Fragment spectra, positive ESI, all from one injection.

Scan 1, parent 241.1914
    81.070/201 (C6H9+)
    98.097/273 (C6H12N+)
    100.112/58 (C6H14N+)
    116.107/1000 (C6H14NO+)
    142.086/38
    143.118/49 (C7H15N2O+ (loss of C6H10O))
    181.086/40
    223.181/83 (C13H23N2O+ (loss of H2O))
    241.191/439 (C13H25N2O2+ precursor)
Annotation: Ion formula C13H25N2O2+; adduct and structure open. Likely class: Organooxygen compounds. (p = 1.00). Elutes at 320 s.

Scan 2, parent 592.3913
    81.070/152 (C6H9+)
    87.044/183 (C4H7O2+)
    89.060/1000 (C4H9O2+)
    99.081/326 (C6H11O+)
    116.071/69
    117.091/35
    131.070/38
    133.086/714 (C6H13O3+)
    143.107/202 (C8H15O2+)
    177.113/169 (C8H17O4+)
    187.133/168 (C10H19O3+)
    189.103/34
    231.160/42 (C12H23O4+)
    239.149/33
    241.192/31
    283.176/42 (C12H27O7+)
    420.147/35
    447.347/33
    449.158/35
    494.185/43
    510.178/55
    514.173/41
    528.188/161
    530.202/72
    538.173/40
    556.183/77
    574.193/150
    575.365/134 (C26H55O13+ (loss of NH3))
Annotation: C26H58NO13+; most likely C26H54O13 as [M+NH4]+. No structure assigned. Likely class: Organooxygen compounds. (p = 0.95). Elutes at 323 s.

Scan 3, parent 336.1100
    87.044/137 (C4H7O2+)
    115.039/1000 (C5H7O3+)
    119.016/642 (C4H7O2S+)
    120.081/85 (C8H10N+)
    129.018/92 (C5H5O4+)
    143.034/39
    152.035/32
    156.066/39
    162.058/138 (C6H12NO2S+)
    164.071/59 (C9H10NO2+)
    184.061/69 (C8H10NO4+)
    185.081/74 (C9H13O4+)
    190.053/61 (C7H12NO3S+)
    205.053/261 (C8H13O4S+)
    212.038/196
    213.042/37
    216.086/31
    222.080/85 (C8H16NO4S+)
    244.064/132 (C10H14NO4S+ (loss of C3H8O3))
    258.114/39
    272.059/71 (C11H14NO5S+ (loss of C2H8O2))
    276.091/252 (C11H18NO5S+ (loss of C2H4O2))
    286.107/70
    304.085/116 (C12H18NO6S+ (loss of CH4O))
    304.121/34
    318.137/33
Annotation: C13H22NO7S+; most likely C13H21NO7S as [M+H]+. No structure assigned. (p = 0.98). Elutes at 324 s.
Ranked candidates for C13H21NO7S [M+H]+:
- COC(=O)CCSCC(NC(=O)CCC(=O)OC)C(=O)OC (in silico), p=17%
- none of these, p=83%

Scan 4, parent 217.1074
    79.054/157 (C6H7+)
    81.034/425 (C5H5O+)
    85.029/52 (C4H5O2+)
    95.049/128 (C6H7O+)
    97.065/160 (C6H9O+)
    107.049/123 (C7H7O+)
    125.060/1000 (C7H9O2+ (loss of C3H8O3))
    135.044/63 (C8H7O2+ (loss of C2H10O3))
    139.075/72 (C8H11O2+ (loss of C2H6O3))
    143.070/142 (C7H11O3+ (loss of C3H6O2))
    157.086/380 (C8H13O3+ (loss of C2H4O2))
    167.070/57 (C9H11O3+ (loss of CH6O2))
    185.081/765 (C9H13O4+ (loss of CH4O))
    203.091/108 (C9H15O5+ (loss of CH2))
Annotation: C10H17O5+; most likely C10H16O5 as [M+H]+. No structure assigned. (p = 0.97). Elutes at 329 s.

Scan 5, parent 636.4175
    81.070/109 (C6H9+)
    87.044/190 (C4H7O2+)
    89.060/1000 (C4H9O2+)
    99.081/285 (C6H11O+)
    107.071/33
    113.096/32
    131.070/43 (C6H11O3+)
    133.086/766 (C6H13O3+)
    143.107/144 (C8H15O2+)
    177.112/187 (C8H17O4+)
    187.133/128 (C10H19O3+)
    221.139/42 (C10H21O5+)
    239.149/44 (C10H23O6+)
    245.129/33
    283.174/55 (C12H27O7+)
    427.207/39
    447.346/33
    619.392/131 (C28H59O14+ (loss of NH3))
Annotation: C28H62NO14+; most likely C28H58O14 as [M+NH4]+. No structure assigned. (p = 0.99). Elutes at 330 s.

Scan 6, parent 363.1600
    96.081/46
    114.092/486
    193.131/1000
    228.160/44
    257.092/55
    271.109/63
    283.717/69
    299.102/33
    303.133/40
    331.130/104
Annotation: Unassigned. Elutes at 330 s.

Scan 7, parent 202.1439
    79.054/61 (C6H7+)
    83.086/100 (C6H11+)
    93.070/40
    97.101/314 (C7H13+)
    107.086/271 (C8H11+ (loss of C2H9NO3))
    124.112/83 (C8H14N+ (loss of C2H6O3))
    125.096/455 (C8H13O+ (loss of C2H7NO2))
    135.081/246 (C9H11O+ (loss of CH9NO2))
    142.123/135 (C8H16NO+ (loss of C2H4O2))
    152.107/88 (C9H14NO+ (loss of CH6O2))
    153.091/203 (C9H13O2+ (loss of CH7NO))
    170.118/1000 (C9H16NO2+ (loss of CH4O))
Annotation: C10H20NO3+; most likely C10H19NO3 as [M+H]+. No structure assigned. Likely class: Fatty Acyls. (p = 0.99). Elutes at 334 s.
Ranked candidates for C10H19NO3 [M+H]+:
- methyl 9-amino-9-oxononanoate, COC(=O)CCCCCCCC(N)=O, p=42%
- 10-amino-10-oxodecanoic acid, NC(=O)CCCCCCCCC(=O)O, p=3%
- 8-amino-3,6-dimethyl-8-oxooctanoic acid, CC(CCC(C)CC(=O)O)CC(N)=O, p=3%
- none of these, p=52%

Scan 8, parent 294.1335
    107.049/1000 (C7H7O+)
    108.053/134
    125.023/196 (C6H5O3+)
    199.076/32
    227.071/60 (C14H11O3+ (loss of CH9NO2))
    245.081/95 (C14H13O4+ (loss of CH7NO))
    277.107/128 (C15H17O5+ (loss of NH3))
    294.133/77 (C15H20NO5+ precursor)
Annotation: Ion formula C15H20NO5+; adduct and structure open. (p = 0.99). Elutes at 335 s.

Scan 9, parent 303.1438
    111.008/31
    129.018/1000 (C5H5O4+)
    139.003/115
    147.029/60 (C5H7O5+)
    157.013/216 (C6H5O5+)
    183.065/116 (C9H11O4+)
    185.081/476 (C9H13O4+)
    203.091/84 (C9H15O5+)
    285.132/47
Annotation: Ion formula C14H23O7+; adduct and structure open. Likely class: Carboxylic acids and derivatives. (p = 1.00). Elutes at 338 s.

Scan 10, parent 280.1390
    101.023/73 (C4H5O3+)
    111.008/49 (C5H3O3+)
    129.018/1000 (C5H5O4+)
    139.003/70
    143.034/488 (C6H7O4+)
    171.029/77
    185.081/849 (C9H13O4+ (loss of C2H9NO3))
    203.091/85 (C9H15O5+ (loss of C2H7NO2))
    217.107/187 (C10H17O5+ (loss of CH5NO2))
Annotation: C11H22NO7+; most likely C11H18O7 as [M+NH4]+. No structure assigned. Likely class: Carboxylic acids and derivatives. (p = 1.00). Elutes at 341 s.
Ranked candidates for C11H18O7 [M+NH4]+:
- CCCCOC(=O)CC(O)(CC(=O)OC)C(=O)O (in silico), p=7%
- CCCCOC(=O)CC(O)(CC(=O)O)C(=O)OC (in silico), p=6%
- none of these, p=87%

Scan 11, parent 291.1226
    107.049/1000 (C7H7O+)
    119.049/37
    153.055/92 (C8H9O3+)
    171.081/76 (C12H11O+)
    199.075/159 (C13H11O2+ (loss of C3H8O3))
    227.070/39
    259.095/39
Annotation: C16H19O5+; most likely C16H18O5 as [M+H]+. No structure assigned. (p = 0.91). Elutes at 342 s.

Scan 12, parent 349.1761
    164.071/51 (C9H10NO2+)
    228.090/30
    242.105/45
    243.113/164 (C14H15N2O2+)
    257.129/76 (C15H17N2O2+ (loss of C3H8O3))
    270.100/71
    285.123/1000 (C16H17N2O3+ (loss of C2H8O2))
    317.150/248 (C17H21N2O4+ (loss of CH4O))
    349.174/120 (C18H25N2O5+ precursor)
Annotation: C18H25N2O5+; most likely C18H24N2O5 as [M+H]+. No structure assigned. (p = 0.94). Elutes at 342 s.

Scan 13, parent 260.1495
    119.086/32
    147.081/400 (C10H11O+)
    165.091/1000 (C10H13O2+ (loss of C2H9NO3))
    175.075/33
    193.086/349 (C11H13O3+ (loss of CH9NO2))
    211.097/311 (C11H15O4+ (loss of CH7NO))
    225.112/182 (C12H17O4+ (loss of H2O + NH3))
Annotation: Ion formula C12H22NO5+; adduct and structure open. (p = 1.00). Elutes at 346 s.

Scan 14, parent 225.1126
    91.054/32
    109.101/34
    119.086/132 (C9H11+)
    137.060/51 (C8H9O2+ (loss of C4H8O2))
    137.096/31
    147.081/872 (C10H11O+ (loss of C2H6O3))
    165.091/1000 (C10H13O2+ (loss of C2H4O2))
    193.086/72 (C11H13O3+ (loss of CH4O))
    211.097/47 (C11H15O4+ (loss of CH2))
Annotation: Ion formula C12H17O4+; adduct and structure open. (p = 1.00). Elutes at 347 s.

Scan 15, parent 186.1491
    79.055/36
    81.070/60 (C6H9+)
    91.054/206 (C7H7+ (loss of C3H13NO2))
    93.070/219 (C7H9+ (loss of C3H11NO2))
    95.049/28
    95.086/688 (C7H11+ (loss of C3H9NO2))
    98.060/30
    100.076/41 (C5H10NO+ (loss of C5H10O))
    109.065/28
    109.101/760 (C8H13+ (loss of C2H7NO2))
    112.076/38 (C6H10NO+ (loss of C4H10O))
    112.112/64 (C7H14N+ (loss of C3H6O2))
    119.086/465 (C9H11+ (loss of CH9NO2))
    124.112/29
    126.055/28
    126.091/122 (C7H12NO+ (loss of C3H8O))
    134.097/127 (C9H12N+ (loss of CH8O2))
    136.112/74 (C9H14N+ (loss of CH6O2))
    137.096/914 (C9H13O+ (loss of CH7NO))
    154.123/333 (C9H16NO+ (loss of CH4O))
    186.149/1000 (C10H20NO2+ precursor)
Annotation: Ion formula C10H20NO2+; adduct and structure open. (p = 1.00). Elutes at 348 s.

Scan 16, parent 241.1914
    81.070/247 (C6H9+)
    98.096/1000 (C6H12N+)
    100.112/49 (C6H14N+)
    116.107/38
    143.118/283 (C7H15N2O+ (loss of C6H10O))
    181.086/54
    223.181/741 (C13H23N2O+ (loss of H2O))
    241.191/899 (C13H25N2O2+ precursor)
Annotation: Ion formula C13H25N2O2+; adduct and structure open. (p = 0.99). Elutes at 349 s.

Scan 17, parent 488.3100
    79.054/62 (C6H7+)
    81.070/383 (C6H9+)
    83.086/54 (C6H11+)
    85.065/37
    87.044/212 (C4H7O2+)
    89.060/1000 (C4H9O2+)
    99.081/437 (C6H11O+)
    101.060/40 (C5H9O2+)
    107.049/63 (C7H7O+)
    107.070/45 (C4H11O3+)
    113.096/102 (C7H13O+)
    117.055/667 (C5H9O3+)
    131.070/49 (C6H11O3+)
    133.086/615 (C6H13O3+)
    135.066/41 (C5H11O4+)
    143.107/358 (C8H15O2+)
    171.102/196 (C9H15O3+)
    177.112/231 (C8H17O4+)
    187.133/229 (C10H19O3+)
    195.123/80 (C8H19O5+)
    231.159/51 (C12H23O4+)
    236.092/42 (C12H14NO4+)
    277.165/43
    421.150/36
    447.347/56
    453.176/37
    456.211/36
    471.281/204 (C21H43O11+ (loss of NH3))
Annotation: C21H46NO11+; most likely C21H42O11 as [M+NH4]+. No structure assigned. (p = 0.96). Elutes at 350 s.

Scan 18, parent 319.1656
    122.060/129 (C7H8NO+)
    124.076/37
    129.018/46 (C5H5O4+)
    136.076/604 (C8H10NO+)
    138.091/41 (C8H12NO+)
    150.055/227 (C8H8NO2+)
    152.071/309 (C8H10NO2+)
    164.071/1000 (C9H10NO2+)
    182.081/34
    184.097/61 (C9H14NO3+)
    196.097/202 (C10H14NO3+)
    287.139/118 (C16H19N2O3+ (loss of CH4O))
Annotation: C17H23N2O4+; most likely C17H22N2O4 as [M+H]+. No structure assigned. (p = 0.92). Elutes at 351 s.

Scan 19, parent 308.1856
    129.018/97 (C5H5O4+)
    148.112/1000 (C10H14N+)
    185.081/59 (C9H13O4+)
    194.118/832 (C11H16NO2+)
    308.186/521 (C17H26NO4+ precursor)
Annotation: Best ion formula, uncertain: C17H26NO4+. (p = 0.67). Elutes at 353 s.

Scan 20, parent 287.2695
    86.060/62 (C4H8NO+)
    98.060/102 (C5H8NO+)
    210.186/316 (C13H24NO+ (loss of C3H11NO))
    228.196/1000 (C13H26NO2+ (loss of C3H9N))
    287.269/52 (C16H35N2O2+ precursor)
Annotation: Ion formula C16H35N2O2+; adduct and structure open. (p = 0.99). Elutes at 356 s.

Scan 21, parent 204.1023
    86.097/22
    91.054/255 (C7H7+)
    98.024/32 (C4H4NO2+)
    99.071/18
    100.075/18 (C5H10NO+)
    101.078/23
    112.039/30 (C5H6NO2+ (loss of C7H8))
    113.047/175
    121.029/54 (C7H5O2+ (loss of C5H9N))
    121.065/52 (C8H9O+ (loss of C4H5NO))
    122.032/19
    126.055/56 (C6H8NO2+ (loss of C6H6))
    129.070/63 (C10H9+ (loss of C2H5NO2))
    130.022/18
    138.055/23 (C7H8NO2+ (loss of C5H6))
    143.994/121
    144.045/62 (C9H6NO+ (loss of C3H8O))
    144.057/27 (C10H8O+•)
    144.081/181 (C10H10N+ (loss of C2H4O2))
    155.049/31 (C11H7O+ (loss of CH7NO))
    159.081/108 (C11H11O+ (loss of CH3NO))
    172.076/165 (C11H10NO+ (loss of CH4O))
    172.124/20
    176.107/57 (C11H14NO+ (loss of CO))
    186.055/62
    186.091/18 (C12H12NO+ (loss of H2O))
    187.076/129 (C12H11O2+ (loss of NH3))
    204.102/1000 (C12H14NO2+ precursor)
Annotation: Ion formula C12H14NO2+; adduct and structure open. (p = 1.00). Elutes at 356 s.

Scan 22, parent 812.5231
    81.070/50 (C6H9+)
    87.044/154 (C4H7O2+)
    89.060/1000 (C4H9O2+)
    99.081/112 (C6H11O+)
    113.096/64 (C7H13O+)
    131.070/64 (C6H11O3+)
    133.086/803 (C6H13O3+)
    143.107/50 (C8H15O2+)
    175.097/38
    177.112/214 (C8H17O4+)
    231.160/38
    447.346/30
Annotation: C36H78NO18+; most likely C36H74O18 as [M+NH4]+. No structure assigned. Likely class: Organooxygen compounds. (p = 0.91). Elutes at 357 s.
Ranked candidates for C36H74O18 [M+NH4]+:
- CCC(COCCOCCOCCOCCOCCO)(COCCOCCOCCOCCOCCO)COCCOCCOCCOCCOCCO, p=30%
- CCC(COCCOCCOCCOCCO)(COCCOCCOCCOCCO)COCCOCCOCCOCCOCCOCCOCCO (in silico), p=5%
- CCC(CO)(COCCOCCOCCOCCOCCOCCOCCO)COCCOCCOCCOCCOCCOCCOCCOCCO (in silico), p=4%
- none of these, p=61%

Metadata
Source given for the study: environmental samples
Instrument: Q Exactive
Setting: coral reef, Moorea
Extract: solid-phase extraction (PPL)
Material: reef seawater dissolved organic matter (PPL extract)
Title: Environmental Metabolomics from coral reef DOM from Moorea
